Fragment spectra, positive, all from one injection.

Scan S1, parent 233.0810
123.0444 100 C7H7O2+
233.0808 94 C13H13O4+ precursor
111.0445 53 C6H7O2+
177.0912 48 C11H13O2+ (loss of C2O2)
205.0861 42 C12H13O3+ (loss of CO)
187.0755 31 C12H11O2+ (loss of CH2O2)
215.0704 26 C13H11O3+ (loss of H2O)
159.0806 24 C11H11O+ (loss of C2H2O3)
95.0497 15 C6H7O+
168.0257 12
191.9717 10
145.9662 9
161.0809 8
141.0547 8 C7H9O3+ (loss of C6H4O)
Annotation: Ion C13H13O4+, likely [M+H]+ of C13H12O4; structure open. Estimated probability 0.85. It comes off at 30.3 min.

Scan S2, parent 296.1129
261.0758 100 C14H13O5+ (loss of H2O + NH3)
123.0443 39 C7H7O2+
141.0547 35 C7H9O3+
233.0809 27 C13H13O4+ (loss of CH5NO2)
139.0390 27 C7H7O3+
217.0860 20 C13H13O3+ (loss of CH5NO3)
279.0864 9 C14H15O6+ (loss of NH3)
97.0653 7 C6H9O+
199.0754 5 C13H11O2+ (loss of CH7NO4)
215.0703 5 C13H11O3+ (loss of CH7NO3)
243.0652 5 C14H11O4+ (loss of 2 H2O + NH3)
262.0791 4
205.0860 4
111.0444 4
Annotation: The ion is C14H18NO6+. Estimated probability 1.00. It comes off at 30.4 min.

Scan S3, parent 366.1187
193.0497 100 C10H9O4+
349.0918 64 C17H17O8+ (loss of NH3)
211.0602 39 C10H11O5+
331.0813 29 C17H15O7+ (loss of H2O + NH3)
147.0441 18 C9H7O2+
269.0809 16 C16H13O4+ (loss of CH7NO4)
165.0548 15 C9H9O3+
175.0391 13 C10H7O3+
137.0598 10 C8H9O2+
88.0763 9
111.0445 8 C6H7O2+
313.0706 6 C17H13O6+ (loss of 2 H2O + NH3)
177.0548 6 C10H9O3+
149.0598 6 C9H9O2+
Annotation: Level 4: C17H20NO8+. It comes off at 30.5 min.

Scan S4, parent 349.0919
193.0497 100 C10H9O4+
211.0602 92 C10H11O5+
269.0808 60 C16H13O4+ (loss of CH4O4)
331.0812 31 C17H15O7+ (loss of H2O)
165.0547 30 C9H9O3+
147.0441 25 C9H7O2+
137.0598 19 C8H9O2+
139.0391 19 C7H7O3+
177.0547 17 C10H9O3+
303.0864 16 C16H15O6+ (loss of CH2O2)
195.0653 14 C10H11O4+
285.0757 14 C16H13O5+ (loss of CH2O2 + H2O)
175.0391 13 C10H7O3+
123.0443 13 C7H7O2+
Annotation: Ion C17H17O8+, likely [M+H]+ of C17H16O8; structure open. Estimated probability 0.84. It comes off at 30.6 min.

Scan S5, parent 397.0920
397.0919 100 C21H17O8+ precursor
323.0914 40 C19H15O5+ (loss of C2H2O3)
185.1173 40
273.0393 24 C14H9O6+
351.0863 22 C20H15O6+ (loss of CH2O2)
287.0550 18 C15H11O6+
379.0815 18 C21H15O7+ (loss of H2O)
274.0471 14 C14H10O6+•
259.0602 14 C14H11O5+
151.0755 13 C9H11O2+
369.0971 12 C20H17O7+ (loss of CO)
313.0706 10 C17H13O6+ (loss of C4H4O2)
333.0054 8
223.0603 7 C11H11O5+
Annotation: The ion is C21H17O8+. Estimated probability 0.99. It comes off at 30.7 min.

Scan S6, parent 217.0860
217.0861 100 C13H13O3+ precursor
199.0754 30 C13H11O2+ (loss of H2O)
171.0805 9 C12H11O+ (loss of CH2O2)
111.1172 9
189.0911 9 C12H13O2+ (loss of CO)
107.0495 6 C7H7O+
143.0856 6 C11H11+ (loss of C2H2O3)
135.0442 4 C8H7O2+ (loss of C5H6O)
175.0755 4 C11H11O2+ (loss of C2H2O)
69.0706 3 C5H9+
173.0809 3
161.0962 3 C11H13O+ (loss of C2O2)
111.0444 2 C6H7O2+
147.0806 2 C10H11O+ (loss of C3H2O2)
Annotation: The ion is C13H13O3+. Estimated probability 1.00. It comes off at 30.7 min.

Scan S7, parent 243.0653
215.0703 100 C13H11O3+ (loss of CO)
243.0652 69 C14H11O4+ precursor
187.0755 12 C12H11O2+ (loss of C2O2)
216.0737 4
121.0286 2
226.1801 2
159.0806 2
197.0596 2
198.1488 1
139.0390 1
207.1379 1
95.0859 1
131.0858 1
215.1062 1
Annotation: The ion is C14H11O4+. Estimated probability 1.00. It comes off at 30.8 min.

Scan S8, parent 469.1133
178.0624 100 C10H10O3+•
275.0548 39 C14H11O6+
179.0704 37 C10H11O3+
451.1022 37 C24H19O9+ (loss of H2O)
291.0497 23 C14H11O7+
195.0651 15 C10H11O4+
423.1077 7 C23H19O8+ (loss of CH2O2)
273.0394 7 C14H9O6+
433.0908 6
193.0496 6 C10H9O4+
165.0546 5 C9H9O3+
405.0969 3
185.1173 3
299.0913 3
Annotation: The ion is C24H21O10+. Estimated probability 0.99. It comes off at 30.8 min.

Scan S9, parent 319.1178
181.0859 100 C10H13O3+
301.1069 46 C17H17O5+ (loss of H2O)
283.0964 28 C17H15O4+ (loss of 2 H2O)
123.0443 20 C7H7O2+
151.0754 17 C9H11O2+
273.1120 12 C16H17O4+ (loss of CH2O2)
243.0652 9 C14H11O4+ (loss of C3H8O2)
259.0601 9 C14H11O5+ (loss of C3H8O)
319.1177 9 C17H19O6+ precursor
151.0390 8 C8H7O3+
139.0390 8 C7H7O3+
259.0965 8 C15H15O4+ (loss of C2H4O2)
255.1014 7 C16H15O3+ (loss of CH2O2 + H2O)
301.0697 6
Annotation: Ion C17H19O6+, likely [M+H]+ of C17H18O6; structure open. Estimated probability 0.97. It comes off at 30.8 min.
Chance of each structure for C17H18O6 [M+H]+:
0.41 Versispiroketal A, CC1=CC(=O)C2(O)CC(C)(O)C1C21Oc2cc(C)cc(O)c2O1
0.59 not listed

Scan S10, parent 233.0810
123.0443 100 C7H7O2+
233.0808 73 C13H13O4+ precursor
111.0444 46 C6H7O2+
177.0911 44 C11H13O2+ (loss of C2O2)
205.0860 41 C12H13O3+ (loss of CO)
187.0754 26 C12H11O2+ (loss of CH2O2)
159.0805 19 C11H11O+ (loss of C2H2O3)
95.0497 13 C6H7O+
215.0703 12 C13H11O3+ (loss of H2O)
141.0547 6 C7H9O3+ (loss of C6H4O)
151.0391 4
191.0705 3
131.0858 3
124.0483 2
Annotation: The ion is C13H13O4+. Estimated probability 0.99. It comes off at 30.8 min.

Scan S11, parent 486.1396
178.0625 100 C10H10O3+•
451.1024 68 C24H19O9+ (loss of H2O + NH3)
179.0704 48 C10H11O3+
275.0550 35 C14H11O6+
195.0653 21 C10H11O4+
273.0394 21 C14H9O6+
291.0499 20 C14H11O7+
177.0547 8 C10H9O3+
423.1075 7 C23H19O8+ (loss of CH5NO2)
433.0919 6 C24H17O8+ (loss of 2 H2O + NH3)
469.1131 5 C24H21O10+ (loss of NH3)
185.1174 5 C10H17O3+
193.0497 5 C10H9O4+
186.1207 4
Annotation: Ion C24H24NO10+, likely [M+NH4]+ of C24H20O10; structure open. Class: Benzodioxanes. Estimated probability 1.00. It comes off at 30.9 min.

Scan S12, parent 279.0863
141.0547 100 C7H9O3+
123.0444 37 C7H7O2+
139.0391 36 C7H7O3+
97.0653 24 C6H9O+
149.0235 15 C8H5O3+
111.0445 12 C6H7O2+
261.0759 10 C14H13O5+ (loss of H2O)
199.0755 9 C13H11O2+ (loss of CH4O4)
233.0810 8 C13H13O4+ (loss of CH2O2)
217.0861 7 C13H13O3+ (loss of CH2O3)
96.0575 4
95.0497 4
215.0704 3
140.0470 3
Annotation: Ion C14H15O6+, likely [M+H]+ of C14H14O6; structure open. Estimated probability 0.91. It comes off at 30.9 min.

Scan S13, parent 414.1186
397.0918 100 C21H17O8+ (loss of NH3)
323.0913 68 C19H15O5+ (loss of C2H5NO3)
351.0863 37 C20H15O6+ (loss of CH5NO2)
369.0969 36 C20H17O7+ (loss of CH3NO)
379.0813 35 C21H15O7+ (loss of H2O + NH3)
287.0550 20 C15H11O6+
259.0602 14 C14H11O5+
109.0288 10 C6H5O2+
341.1020 10 C19H17O6+ (loss of C2H3NO2)
395.0764 9
367.0816 8 C20H15O7+ (loss of CH5NO)
398.0954 7
260.0679 7
231.0652 6 C13H11O4+
Annotation: Ion C21H20NO8+, likely [M+NH4]+ of C21H16O8; structure open. Estimated probability 0.95. It comes off at 30.9 min.
Chance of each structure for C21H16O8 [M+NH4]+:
0.23 CC1=CC(=O)C2(O)C(=O)C3=C(O)C(=O)C4=C(Oc5cc(C)cc(O)c5O4)C3(C)C12
0.16 CC1=CC(=O)C2(O)C(=O)C3=C(O)C(=O)C4=C(Oc5c(O)cc(C)cc5O4)C3(C)C12
0.61 not listed

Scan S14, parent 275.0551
229.0496 100 C13H9O4+ (loss of CH2O2)
275.0550 26 C14H11O6+ precursor
247.0602 19 C13H11O5+ (loss of CO)
201.0547 13 C12H9O3+ (loss of C2H2O3)
230.0529 5
256.0687 3
257.0814 2
219.0653 2
244.0368 2
177.0548 2
261.0396 2
Annotation: The ion is C14H11O6+. Estimated probability 1.00. It comes off at 30.9 min.

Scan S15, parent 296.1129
261.0758 100 C14H13O5+ (loss of H2O + NH3)
123.0443 36 C7H7O2+
141.0547 34 C7H9O3+
233.0809 26 C13H13O4+ (loss of CH5NO2)
139.0391 23 C7H7O3+
217.0860 20 C13H13O3+ (loss of CH5NO3)
279.0864 8 C14H15O6+ (loss of NH3)
97.0653 6 C6H9O+
199.0755 6 C13H11O2+ (loss of CH7NO4)
215.0704 5 C13H11O3+ (loss of CH7NO3)
243.0654 5 C14H11O4+ (loss of 2 H2O + NH3)
262.0792 4
111.0444 3
177.0912 3
Annotation: The ion is C14H18NO6+. Estimated probability 1.00. It comes off at 31.0 min.

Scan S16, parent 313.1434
91.0547 100 C7H7+
149.0234 51 C8H5O3+
155.0339 13 C7H7O4+
141.0547 11 C7H9O3+
109.0288 6 C6H5O2+
195.0289 3
249.0758 3
139.0390 2
295.0964 2
156.0372 2
142.0581 1
92.0581 1
Annotation: The ion is C19H21O4+. Class: Benzene and substituted derivatives. Estimated probability 1.00. It comes off at 31.0 min.

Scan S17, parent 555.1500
259.0602 100 C14H11O5+
141.0547 66 C7H9O3+
275.0550 43 C14H11O6+
123.0444 24 C7H7O2+
381.0970 24 C21H17O7+
243.0653 19 C14H11O4+
519.1288 17 C28H23O10+ (loss of 2 H2O)
353.1020 16 C20H17O6+
277.0707 16 C14H13O6+
139.0391 15 C7H7O3+
247.0602 14 C13H11O5+
379.0814 12 C21H15O7+
399.1079 12 C21H19O8+
261.0758 12 C14H13O5+
Annotation: Ion C28H27O12+, likely [M+H]+ of C28H26O12; structure open. Estimated probability 0.87. It comes off at 31.0 min.

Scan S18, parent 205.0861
149.0233 100 C8H5O3+ (loss of C4H8)
205.0860 21 C12H13O3+ precursor
57.0707 10 C4H9+
187.0754 7 C12H11O2+ (loss of H2O)
159.0805 4 C11H11O+ (loss of CH2O2)
150.0267 3
177.0911 3
158.0529 2
87.0447 2
163.0754 1
121.1014 1
149.1326 1
Annotation: The ion is C12H13O3+. Estimated probability 1.00. It comes off at 31.1 min.

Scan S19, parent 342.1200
219.0652 100 C12H11O4+
247.0600 65 C13H11O5+ (loss of C2H9NO3)
301.0682 52
283.0576 50
275.0549 23 C14H11O6+ (loss of CH9NO2)
141.0546 15 C7H9O3+
293.0655 14 C14H13O7+ (loss of CH7NO)
133.0261 10
165.0547 7 C9H9O3+
157.0496 4 C7H9O4+
239.0679 4
169.0495 4 C8H9O4+
179.0703 4 C10H11O3+
325.0912 4
Annotation: Ion C15H20NO8+, likely [M+NH4]+ of C15H16O8; structure open. Estimated probability 1.00. It comes off at 31.2 min.

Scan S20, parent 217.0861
217.0861 100 C13H13O3+ precursor
199.0755 29 C13H11O2+ (loss of H2O)
111.1172 11
189.0912 8 C12H13O2+ (loss of CO)
171.0805 7 C12H11O+ (loss of CH2O2)
107.0495 7 C7H7O+
143.0857 6 C11H11+ (loss of C2H2O3)
135.0442 5 C8H7O2+ (loss of C5H6O)
69.0707 5 C5H9+
175.0756 3 C11H11O2+ (loss of C2H2O)
161.0962 3 C11H13O+ (loss of C2O2)
173.0810 3
129.0701 3 C10H9+ (loss of C3H4O3)
111.0444 3 C6H7O2+
Annotation: The ion is C13H13O3+. Estimated probability 1.00. It comes off at 31.3 min.

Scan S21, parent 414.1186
397.0918 100 C21H17O8+ (loss of NH3)
323.0914 70 C19H15O5+ (loss of C2H5NO3)
351.0863 38 C20H15O6+ (loss of CH5NO2)
379.0813 35 C21H15O7+ (loss of H2O + NH3)
369.0969 34 C20H17O7+ (loss of CH3NO)
287.0550 19 C15H11O6+
109.0288 11 C6H5O2+
259.0602 10 C14H11O5+
341.1020 8 C19H17O6+ (loss of C2H3NO2)
260.0681 7
231.0653 5 C13H11O4+
398.0953 5
151.0391 4 C8H7O3+
395.0762 4
Annotation: Ion C21H20NO8+, likely [M+NH4]+ of C21H16O8; structure open. Estimated probability 0.95. It comes off at 31.4 min.
Chance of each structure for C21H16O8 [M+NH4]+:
0.23 CC1=CC(=O)C2(O)C(=O)C3=C(O)C(=O)C4=C(Oc5cc(C)cc(O)c5O4)C3(C)C12
0.16 CC1=CC(=O)C2(O)C(=O)C3=C(O)C(=O)C4=C(Oc5c(O)cc(C)cc5O4)C3(C)C12
0.61 not listed

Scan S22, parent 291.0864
273.0757 100 C15H13O5+ (loss of H2O)
291.0862 32 C15H15O6+ precursor
249.0757 12 C13H13O5+ (loss of C2H2O)
275.0550 8 C14H11O6+ (loss of CH4)
273.0404 6
167.0704 6 C9H11O3+
245.0446 4
251.0551 4
274.0791 3
229.0497 3
203.0704 3
231.0651 3
207.0653 2
124.0521 2
Annotation: Ion C15H15O6+, likely [M+H]+ of C15H14O6; structure open. Estimated probability 0.96. It comes off at 31.6 min.

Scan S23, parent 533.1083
515.0974 100 C28H19O10+ (loss of H2O)
459.1074 87 C26H19O8+ (loss of C2H2O3)
487.1023 65 C27H19O9+ (loss of CH2O2)
533.1075 39 C28H21O11+ precursor
409.0555 17 C21H13O9+
451.0110 15
516.1009 10
431.1127 9 C25H19O7+
245.0445 8 C13H9O5+
460.1111 7
287.0549 7 C15H11O6+
449.1232 7 C25H21O8+ (loss of C3O3)
259.0601 6 C14H11O5+
410.0623 6
Annotation: Ion C28H21O11+, likely [M+H]+ of C28H20O11; structure open. Estimated probability 0.97. It comes off at 31.6 min.

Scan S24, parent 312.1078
155.0339 100 C7H7O4+
141.0546 75 C7H9O3+
109.0287 42 C6H5O2+
195.0289 23 C9H7O5+
249.0757 21 C13H13O5+ (loss of CH5NO2)
91.0548 20 C7H7+
149.0234 10 C8H5O3+
233.0809 5 C13H13O4+ (loss of CH5NO3)
127.0391 4 C6H7O3+
277.0707 4
231.0652 3
123.0443 3
83.0498 2
151.0390 2
Annotation: The ion is C14H18NO7+. Estimated probability 1.00. It comes off at 31.6 min.

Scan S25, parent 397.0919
323.0912 100 C19H15O5+ (loss of C2H2O3)
351.0862 45 C20H15O6+ (loss of CH2O2)
397.0918 38 C21H17O8+ precursor
379.0811 25 C21H15O7+ (loss of H2O)
287.0549 22 C15H11O6+
369.0968 18 C20H17O7+ (loss of CO)
109.0288 14 C6H5O2+
259.0601 10 C14H11O5+
295.0964 9 C18H15O4+
341.1021 9 C19H17O6+ (loss of C2O2)
231.0652 8 C13H11O4+
260.0681 8
151.0390 6 C8H7O3+
273.0393 6 C14H9O6+
Annotation: The ion is C21H17O8+. Estimated probability 0.99. It comes off at 31.7 min.

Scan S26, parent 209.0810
181.0858 100 C10H13O3+ (loss of CO)
209.0807 37 C11H13O4+ precursor
191.0701 11 C11H11O3+ (loss of H2O)
163.0753 7 C10H11O2+ (loss of CH2O2)
182.0892 4
139.0753 3
135.0804 2
Annotation: The ion is C11H13O4+. Estimated probability 1.00. It comes off at 31.8 min.

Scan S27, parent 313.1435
91.0547 100 C7H7+
149.0233 50 C8H5O3+
155.0339 18 C7H7O4+
141.0546 14 C7H9O3+
109.0287 8 C6H5O2+
195.0289 5
249.0757 3
156.0372 2
92.0581 2
295.0963 2
142.0580 2
150.0267 1
Annotation: Benzyl butyl phthalate, CCCCOC(=O)c1ccccc1C(=O)OCc1ccccc1 or a close isomer (C19H20O4, [M+H]+). Class: Benzene and substituted derivatives. Estimated probability 0.95. It comes off at 31.9 min.
Chance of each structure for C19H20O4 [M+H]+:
0.47 Benzyl butyl phthalate, CCCCOC(=O)c1ccccc1C(=O)OCc1ccccc1
0.53 not listed

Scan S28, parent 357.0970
179.0703 100 C10H11O3+
357.0968 17 C19H17O7+ precursor
249.1850 11
329.1020 9 C18H17O6+ (loss of CO)
334.0134 6
177.0911 3
316.0028 3
339.0865 3
250.1883 3
273.0757 2
180.0737 2
161.0961 2
339.1222 2
115.0393 2
Annotation: The ion is C19H17O7+. Estimated probability 1.00. It comes off at 32.0 min.

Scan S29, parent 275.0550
275.0549 100 C14H11O6+ precursor
229.0495 78 C13H9O4+ (loss of CH2O2)
247.0600 22 C13H11O5+ (loss of CO)
201.0546 8 C12H9O3+ (loss of C2H2O3)
230.0529 3
248.0635 1
Annotation: The ion is C14H11O6+. Estimated probability 1.00. It comes off at 32.0 min.

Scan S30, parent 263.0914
139.0389 100 C7H7O3+
125.0599 28 C7H9O2+
263.0913 16 C14H15O5+ precursor
123.0443 13 C7H7O2+
141.0546 12 C7H9O3+
124.0520 7
111.0444 5 C6H7O2+
140.0469 3
244.0685 2
140.0422 2
216.0737 1
Annotation: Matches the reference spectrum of violaceol-II. Formula C14H14O5, ion [M+H]+, structure Cc1cc(O)c(Oc2cc(C)cc(O)c2O)c(O)c1. Could also be violaceol i (Cc1cc(O)c(O)c(Oc2cc(C)cc(O)c2O)c1). Compound class: Benzene and substituted derivatives. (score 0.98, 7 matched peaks). It comes off at 32.3 min.

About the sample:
Source: Aspergillus nidulans
MS platform: Q Exactive
Preparation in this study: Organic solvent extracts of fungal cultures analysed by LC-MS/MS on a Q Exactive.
Extract: organic solvent extract
Genotype: rpdA knockdown
Strain: FGSC A4
Study: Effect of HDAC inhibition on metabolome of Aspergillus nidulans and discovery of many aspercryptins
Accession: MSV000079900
